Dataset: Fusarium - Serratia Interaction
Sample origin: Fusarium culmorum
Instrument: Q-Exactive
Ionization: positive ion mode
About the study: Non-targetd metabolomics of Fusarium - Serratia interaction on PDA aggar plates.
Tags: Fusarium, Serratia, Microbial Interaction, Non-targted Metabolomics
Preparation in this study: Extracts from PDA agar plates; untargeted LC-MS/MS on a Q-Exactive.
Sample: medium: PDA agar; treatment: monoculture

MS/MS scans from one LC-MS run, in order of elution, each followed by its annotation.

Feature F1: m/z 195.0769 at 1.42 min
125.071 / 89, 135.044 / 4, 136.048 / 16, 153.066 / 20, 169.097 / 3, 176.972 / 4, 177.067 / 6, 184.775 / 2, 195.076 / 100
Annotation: The ion is C9H11N2O3+. Estimated probability 0.98.
Annotated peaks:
125.071 = C6H9N2O+ (C3H2O2 lost)
135.044 = C8H7O2+ (CH4N2O lost)
153.066 = C7H9N2O2+ (C2H2O lost)
177.067 = C9H9N2O2+ (H2O lost)
195.076 = C9H11N2O3+ precursor

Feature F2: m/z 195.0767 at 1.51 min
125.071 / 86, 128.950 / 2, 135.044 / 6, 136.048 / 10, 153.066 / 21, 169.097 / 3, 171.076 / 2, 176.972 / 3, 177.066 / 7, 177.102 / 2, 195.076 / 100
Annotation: The ion is C9H11N2O3+. Estimated probability 0.98.
Annotated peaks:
125.071 = C6H9N2O+ (C3H2O2 lost)
135.044 = C8H7O2+ (CH4N2O lost)
153.066 = C7H9N2O2+ (C2H2O lost)
177.066 = C9H9N2O2+ (H2O lost)
195.076 = C9H11N2O3+ precursor

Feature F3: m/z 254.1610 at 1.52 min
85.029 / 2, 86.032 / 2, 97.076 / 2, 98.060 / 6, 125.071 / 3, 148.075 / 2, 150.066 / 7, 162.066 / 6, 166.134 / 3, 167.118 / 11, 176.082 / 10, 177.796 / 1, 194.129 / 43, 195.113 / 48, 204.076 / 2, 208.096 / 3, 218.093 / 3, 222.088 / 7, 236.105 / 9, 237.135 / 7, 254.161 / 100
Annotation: Likely formula C11H19N5O2 ([M+H]+, ion C11H20N5O2+). Likely class: Carboxylic acids and derivatives. Estimated probability 0.95.
Structure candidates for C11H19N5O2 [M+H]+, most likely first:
Verpacamide A, NC(N)=NCCCC1NC(=O)C2CCCN2C1=O 40%
other 60%
Annotated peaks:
98.060 = C5H8NO+
125.071 = C6H9N2O+
148.075 = C9H10NO+
150.066 = C7H8N3O+
162.066 = C8H8N3O+ (C3H12N2O lost)
166.134 = C9H16N3+ (C2H4N2O2 lost)
167.118 = C9H15N2O+ (C2H5N3O lost)
176.082 = C9H10N3O+ (C2H10N2O lost)
194.129 = C10H16N3O+ (CH4N2O lost)
195.113 = C10H15N2O2+ (CH5N3 lost)
237.135 = C11H17N4O2+ (NH3 lost)
254.161 = C11H20N5O2+ precursor

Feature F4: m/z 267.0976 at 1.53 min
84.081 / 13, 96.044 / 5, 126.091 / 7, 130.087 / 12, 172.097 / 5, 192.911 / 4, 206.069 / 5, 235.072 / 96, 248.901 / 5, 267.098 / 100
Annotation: Ion formula probably C12H15N2O5+. Estimated probability 0.59.
Annotated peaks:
84.081 = C5H10N+
96.044 = C5H6NO+
126.091 = C7H12NO+
130.087 = C6H12NO2+
235.072 = C11H11N2O4+ (CH4O lost)
267.098 = C12H15N2O5+ precursor

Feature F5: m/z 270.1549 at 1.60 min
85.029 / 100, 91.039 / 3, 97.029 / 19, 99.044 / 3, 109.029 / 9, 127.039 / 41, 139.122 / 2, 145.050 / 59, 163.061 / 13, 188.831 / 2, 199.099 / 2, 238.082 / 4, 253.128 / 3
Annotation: Likely formula C10H20O7 ([M+NH4]+, ion C10H24NO7+). Likely class: Organooxygen compounds. Estimated probability 0.99.
Annotated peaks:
85.029 = C4H5O2+
97.029 = C5H5O2+
109.029 = C6H5O2+
127.039 = C6H7O3+
145.050 = C6H9O4+
